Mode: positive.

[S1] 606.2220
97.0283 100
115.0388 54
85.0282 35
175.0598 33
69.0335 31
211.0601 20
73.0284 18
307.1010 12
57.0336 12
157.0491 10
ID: C22H40NO18+; most likely C22H36O18 as [M+NH4]+. No structure assigned. Estimated probability 0.99. RT = 73 s.
Annotated peaks: 57.0336 C3H5O+ | 69.0335 C4H5O+ | 73.0284 C3H5O2+ | 85.0282 C4H5O2+ | 97.0283 C5H5O2+ | 115.0388 C5H7O3+ | 157.0491 C7H9O4+ | 175.0598 C7H11O5+ | 211.0601 C10H11O5+ | 307.1010 C12H19O9+

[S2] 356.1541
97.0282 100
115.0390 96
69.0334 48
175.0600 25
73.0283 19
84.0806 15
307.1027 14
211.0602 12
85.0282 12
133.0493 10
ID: C13H26NO10+; most likely C13H22O10 as [M+NH4]+. No structure assigned. Likely class: Organooxygen compounds. Estimated probability 0.99. RT = 85 s.
Candidates for C13H22O10 [M+NH4]+, with the chance of each: COC1OCC(O)C(O)C1OC1OCC(O)C(OC(C)=O)C1O (in silico) (0.04) | COC1OCC(O)C(O)C1OC1OCC(OC(C)=O)C(O)C1O (in silico) (0.04) | COC1OCC(OC2OCC(O)C(OC(C)=O)C2O)C(O)C1O (in silico) (0.03) | other (0.89)
Annotated peaks: 69.0334 C4H5O+ | 73.0283 C3H5O2+ | 85.0282 C4H5O2+ | 97.0282 C5H5O2+ | 115.0390 C5H7O3+ | 133.0493 C5H9O4+ | 175.0600 C7H11O5+ | 211.0602 C10H11O5+ | 307.1027 C12H19O9+ (CH7NO lost)

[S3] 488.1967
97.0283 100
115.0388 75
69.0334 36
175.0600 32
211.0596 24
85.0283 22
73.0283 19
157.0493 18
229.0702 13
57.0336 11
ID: C18H34NO14+; most likely C18H30O14 as [M+NH4]+. No structure assigned. Estimated probability 0.99. RT = 138 s.
Annotated peaks: 57.0336 C3H5O+ | 69.0334 C4H5O+ | 73.0283 C3H5O2+ | 85.0283 C4H5O2+ | 97.0283 C5H5O2+ | 115.0388 C5H7O3+ | 157.0493 C7H9O4+ | 175.0600 C7H11O5+ | 211.0596 C10H11O5+ | 229.0702 C10H13O6+

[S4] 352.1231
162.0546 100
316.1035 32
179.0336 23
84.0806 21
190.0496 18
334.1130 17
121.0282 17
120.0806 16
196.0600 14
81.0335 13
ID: C13H22NO10+; most likely C13H21NO10 as [M+H]+. No structure assigned. Estimated probability 0.96. RT = 190 s.
Candidates for C13H21NO10 [M+H]+, with the chance of each: N-Acetyl-9-O-acetylneuraminic acid, CC(=O)NC1C(O)CC(O)(C(=O)O)OC1C(O)C(O)COC(C)=O (0.15) | 7-O-Acetyl-N-acetylneuraminic acid, CC(=O)NC1C(O)CC(O)(C(=O)O)OC1C(OC(C)=O)C(O)CO (0.10) | CC(=O)NC1C(OC(C)=O)CC(O)(C(=O)O)OC1C(O)C(O)CO (0.03) | CC(=O)NC1C(O)CC(O)(C(=O)OC(C)=O)OC1C(O)C(O)CO (0.03) | other (0.69)
Annotated peaks: 81.0335 C5H5O+ | 84.0806 C5H10N+ | 120.0806 C8H10N+ | 121.0282 C7H5O2+ | 162.0546 C9H8NO2+ | 179.0336 C9H7O4+ | 190.0496 C10H8NO3+ | 334.1130 C13H20NO9+ (H2O lost)

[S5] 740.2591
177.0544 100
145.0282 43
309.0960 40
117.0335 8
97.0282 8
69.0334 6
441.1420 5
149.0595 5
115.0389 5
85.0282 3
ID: C30H46NO20+; most likely C30H42O20 as [M+NH4]+. No structure assigned. Likely class: Cinnamic acids and derivatives. Estimated probability 0.99. RT = 223 s.
Candidates for C30H42O20 [M+NH4]+, with the chance of each: COc1cc(C=CC(=O)OCC2OC(OC3C(O)COC(OC4COC(OC5COC(O)C(O)C5O)C(O)C4O)C3O)C(O)C2O)ccc1O (0.09) | COc1cc(C=CC(=O)OCC2OC(OC3C(O)COC(OC4COC(O)C(O)C4O)C3O)C(OC3OCC(O)C(O)C3O)C2O)ccc1O (0.07) | COc1cc(C=CC(=O)OCC2OC(OC3C(OC4OCC(O)C(O)C4O)COC(OC(CO)C(O)C(O)C=O)C3O)C(O)C2O)ccc1O (0.04) | other (0.80)
Annotated peaks: 69.0334 C4H5O+ | 97.0282 C5H5O2+ | 115.0389 C5H7O3+ | 117.0335 C8H5O+ | 145.0282 C9H5O2+ | 149.0595 C9H9O2+ | 177.0544 C10H9O3+ | 309.0960 C15H17O7+

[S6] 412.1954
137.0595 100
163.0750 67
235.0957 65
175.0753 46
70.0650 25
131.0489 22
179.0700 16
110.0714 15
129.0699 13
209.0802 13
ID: Ion formula C20H30NO8+; adduct and structure open. Estimated probability 0.96. RT = 230 s.
Annotated peaks: 129.0699 C10H9+ | 131.0489 C9H7O+ | 137.0595 C8H9O2+ | 163.0750 C10H11O2+ | 175.0753 C11H11O2+ | 179.0700 C10H11O3+ | 209.0802 C11H13O4+ | 235.0957 C13H15O4+

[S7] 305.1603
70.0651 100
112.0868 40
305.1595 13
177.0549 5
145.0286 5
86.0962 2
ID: Ion formula probably C15H21N4O3+. Estimated probability 0.54. RT = 235 s.
Candidates for C15H20N4O3 [M+H]+, with the chance of each: COc1cc(C=CC(=O)NC2CCCN2C(=N)N)ccc1O (in silico) (0.13) | other (0.87)
Annotated peaks: 70.0651 C4H8N+ | 112.0868 C5H10N3+ | 145.0286 C9H5O2+ | 177.0549 C10H9O3+ | 305.1595 precursor

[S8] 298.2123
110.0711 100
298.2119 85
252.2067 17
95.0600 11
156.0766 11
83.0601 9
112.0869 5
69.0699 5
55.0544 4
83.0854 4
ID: C15H28N3O3+; most likely C15H27N3O3 as [M+H]+. No structure assigned. Estimated probability 0.71. RT = 238 s.
Annotated peaks: 55.0544 C4H7+ | 69.0699 C5H9+ | 83.0601 C4H7N2+ | 95.0600 C5H7N2+ | 110.0711 C5H8N3+ | 112.0869 C5H10N3+ | 156.0766 C6H10N3O2+ | 252.2067 C14H26N3O+ (CH2O2 lost) | 298.2119 precursor

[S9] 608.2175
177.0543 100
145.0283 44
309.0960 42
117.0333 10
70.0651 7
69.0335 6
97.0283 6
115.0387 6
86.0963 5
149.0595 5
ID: Ion formula C25H38NO16+; adduct and structure open. Estimated probability 1.00. RT = 240 s.
Annotated peaks: 69.0335 C4H5O+ | 97.0283 C5H5O2+ | 115.0387 C5H7O3+ | 117.0333 C8H5O+ | 145.0283 C9H5O2+ | 149.0595 C9H9O2+ | 177.0543 C10H9O3+ | 309.0960 C15H17O7+

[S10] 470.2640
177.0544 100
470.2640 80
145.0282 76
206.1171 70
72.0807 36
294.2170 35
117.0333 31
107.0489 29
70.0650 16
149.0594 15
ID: C26H36N3O5+; most likely C26H35N3O5 as [M+H]+. No structure assigned. Estimated probability 0.94. RT = 243 s.
Candidates for C26H35N3O5 [M+H]+, with the chance of each: COc1cc(C=CC(=O)N(CCCCN)CCCNC(=O)CCc2ccc(O)cc2)ccc1O (in silico) (0.09) | COc1cc(C=CC(=O)NCCCCNCCCNC(=O)CCc2ccc(O)cc2)ccc1O (in silico) (0.07) | other (0.84)
Annotated peaks: 70.0650 C4H8N+ | 72.0807 C4H10N+ | 107.0489 C7H7O+ | 117.0333 C8H5O+ | 145.0282 C9H5O2+ | 149.0594 C9H9O2+ | 177.0544 C10H9O3+ | 206.1171 C12H16NO2+ | 294.2170 C16H28N3O2+ | 470.2640 precursor

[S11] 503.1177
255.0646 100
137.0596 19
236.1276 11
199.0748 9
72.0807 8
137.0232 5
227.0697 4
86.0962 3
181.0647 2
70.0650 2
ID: [M+H]+ of C24H22O12: Malonyldaidzin, O=C(O)CC(=O)OCC1OC(Oc2ccc3c(=O)c(-c4ccc(O)cc4)coc3c2)C(O)C(O)C1O, or an isomer much like it. Estimated probability 0.95. RT = 248 s.
Annotated peaks: 137.0232 C7H5O3+ | 137.0596 C8H9O2+ | 199.0748 C13H11O2+ | 227.0697 C14H11O3+ | 255.0646 C15H11O4+

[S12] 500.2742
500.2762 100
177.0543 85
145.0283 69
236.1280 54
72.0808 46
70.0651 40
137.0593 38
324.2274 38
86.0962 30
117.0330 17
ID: C27H38N3O6+; most likely C27H37N3O6 as [M+H]+. No structure assigned. Estimated probability 0.99. RT = 249 s.
Candidates for C27H37N3O6 [M+H]+, with the chance of each: COc1cc(C=CC(=O)NCCCCNCCCNC(=O)CCc2ccc(O)c(OC)c2)ccc1O (in silico) (0.07) | COc1cc(C=CC(=O)N(CCCCN)CCCNC(=O)CCc2ccc(O)c(OC)c2)ccc1O (in silico) (0.04) | other (0.89)
Annotated peaks: 70.0651 C4H8N+ | 72.0808 C4H10N+ | 86.0962 C5H12N+ | 117.0330 C8H5O+ | 137.0593 C8H9O2+ | 145.0283 C9H5O2+ | 177.0543 C10H9O3+ | 236.1280 C13H18NO3+ | 324.2274 C17H30N3O3+ | 500.2762 precursor

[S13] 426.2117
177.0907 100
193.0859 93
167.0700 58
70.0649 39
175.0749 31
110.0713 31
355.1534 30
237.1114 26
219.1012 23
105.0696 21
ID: Ion formula C21H32NO8+; adduct and structure open. Estimated probability 0.98. RT = 253 s.
Annotated peaks: 105.0696 C8H9+ | 167.0700 C9H11O3+ | 175.0749 C11H11O2+ | 177.0907 C11H13O2+ | 193.0859 C11H13O3+ | 219.1012 C13H15O3+ | 237.1114 C13H17O4+ | 355.1534 C21H23O5+ (H9NO3 lost)

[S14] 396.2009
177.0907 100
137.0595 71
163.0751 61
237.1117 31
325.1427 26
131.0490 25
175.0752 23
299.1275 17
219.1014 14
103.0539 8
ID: C20H30NO7+; most likely C20H26O7 as [M+NH4]+. No structure assigned. Estimated probability 1.00. RT = 253 s.
Candidates for C20H26O7 [M+NH4]+, with the chance of each: 4,7,9,9'-Tetrahydroxy-3,3'-dimethoxy-8-O-4'-neolignan, COc1cc(C(O)C(CO)Oc2ccc(CCCO)cc2OC)ccc1O (0.11) | 7-hydroxysecoisolariciresinol, COc1cc(CC(CO)C(CO)C(O)c2ccc(O)c(OC)c2)ccc1O (0.06) | other (0.83)
Annotated peaks: 103.0539 C8H7+ | 131.0490 C9H7O+ | 137.0595 C8H9O2+ | 163.0751 C10H11O2+ | 175.0752 C11H11O2+ | 177.0907 C11H13O2+ | 219.1014 C13H15O3+ | 237.1117 C13H17O4+ | 299.1275 C18H19O4+ (C2H11NO3 lost) | 325.1427 C20H21O4+ (H9NO3 lost)

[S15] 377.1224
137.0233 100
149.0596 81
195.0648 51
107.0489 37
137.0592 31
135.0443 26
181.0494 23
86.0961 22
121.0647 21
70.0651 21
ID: Formula C19H20O8 ([M+H]+), rings plus double bonds: 10. No structure assigned. RT = 258 s.
Annotated peaks: 107.0489 C7H7O+ | 121.0647 C8H9O+ | 135.0443 C8H7O2+ | 137.0233 C7H5O3+ | 137.0592 C8H9O2+ | 149.0596 C9H9O2+ | 181.0494 C9H9O4+ | 195.0648 C10H11O4+

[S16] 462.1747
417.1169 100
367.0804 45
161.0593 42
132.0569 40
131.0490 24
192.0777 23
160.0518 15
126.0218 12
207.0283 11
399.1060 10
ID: Ion formula C23H28NO9+; adduct and structure open. Estimated probability 0.97. RT = 295 s.
Annotated peaks: 131.0490 C9H7O+ | 132.0569 C9H8O+• | 160.0518 C10H8O2+• | 161.0593 C10H9O2+ | 192.0777 C11H12O3+• | 207.0283 C10H7O5+ | 367.0804 C20H15O7+ (C3H13NO2 lost) | 399.1060 C21H19O8+ (C2H9NO lost) | 417.1169 C21H21O9+ (C2H7N lost)

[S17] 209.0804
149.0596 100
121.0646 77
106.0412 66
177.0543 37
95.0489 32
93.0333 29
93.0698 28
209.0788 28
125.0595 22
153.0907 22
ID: Ion formula C11H13O4+; adduct and structure open. Estimated probability 1.00. RT = 307 s.
Annotated peaks: 93.0333 C6H5O+ | 93.0698 C7H9+ | 95.0489 C6H7O+ | 106.0412 C7H6O+• | 121.0646 C8H9O+ (C3H4O3 lost) | 125.0595 C7H9O2+ (C4H4O2 lost) | 149.0596 C9H9O2+ (C2H4O2 lost) | 153.0907 C9H13O2+ (C2O2 lost) | 177.0543 C10H9O3+ (CH4O lost) | 209.0788 precursor

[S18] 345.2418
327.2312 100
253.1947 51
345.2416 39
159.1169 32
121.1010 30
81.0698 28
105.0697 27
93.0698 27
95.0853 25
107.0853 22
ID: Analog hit: Gitoxigenin | CC12CCC(O)CC1CCC1C2CCC2(C)C(C3=CC(=O)OC3)C(O)CC12O | [M+H-H2O]+ | delta -27.9949 | -CO. That gives C22H33O3+. The link is tentative. RT = 308 s.
Annotated peaks: 81.0698 C6H9+ | 93.0698 C7H9+ | 95.0853 C7H11+ | 105.0697 C8H9+ | 107.0853 C8H11+ | 121.1010 C9H13+ | 159.1169 C12H15+ | 327.2312 C22H31O2+ (H2O lost) | 345.2416 precursor

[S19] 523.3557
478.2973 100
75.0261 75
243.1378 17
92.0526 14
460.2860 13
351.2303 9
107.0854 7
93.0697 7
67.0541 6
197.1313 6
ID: Ion formula C29H51N2O4S+; adduct and structure open. This ion alone may not settle the call. Estimated probability 0.94. RT = 344 s.
Annotated peaks: 67.0541 C5H7+ | 75.0261 C3H7S+ | 92.0526 C3H10NS+ | 93.0697 C7H9+ | 107.0854 C8H11+ | 197.1313 C15H17+ | 243.1378 C16H19O2+ | 351.2303 C16H35N2O4S+ | 460.2860 C27H42NO3S+ (C2H9NO lost) | 478.2973 C27H44NO4S+ (C2H7N lost)

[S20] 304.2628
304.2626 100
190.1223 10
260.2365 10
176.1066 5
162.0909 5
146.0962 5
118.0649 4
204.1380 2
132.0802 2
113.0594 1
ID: Ion formula C20H34NO+; adduct and structure open. Estimated probability 0.97. RT = 356 s.
Annotated peaks: 118.0649 C8H8N+ | 132.0802 C9H10N+ | 146.0962 C10H12N+ | 162.0909 C10H12NO+ | 176.1066 C11H14NO+ | 190.1223 C12H16NO+ | 204.1380 C13H18NO+ | 260.2365 C18H30N+ (C2H4O lost) | 304.2626 precursor

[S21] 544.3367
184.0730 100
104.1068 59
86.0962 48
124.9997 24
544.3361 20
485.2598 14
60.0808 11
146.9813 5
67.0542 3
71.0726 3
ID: Ion formula C26H52NNaO7P+; adduct and structure open. This ion alone may not settle the call. Estimated probability 0.98. RT = 451 s.
Annotated peaks: 60.0808 C3H10N+ | 86.0962 C5H12N+ | 104.1068 C5H14NO+ | 146.9813 C2H5NaO4P+ | 544.3361 precursor

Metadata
Organism or sample type: Mus musculus
Acquired on: Q Exactive
Sample: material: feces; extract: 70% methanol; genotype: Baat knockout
Data set: BAAT knockout mouse metabolome
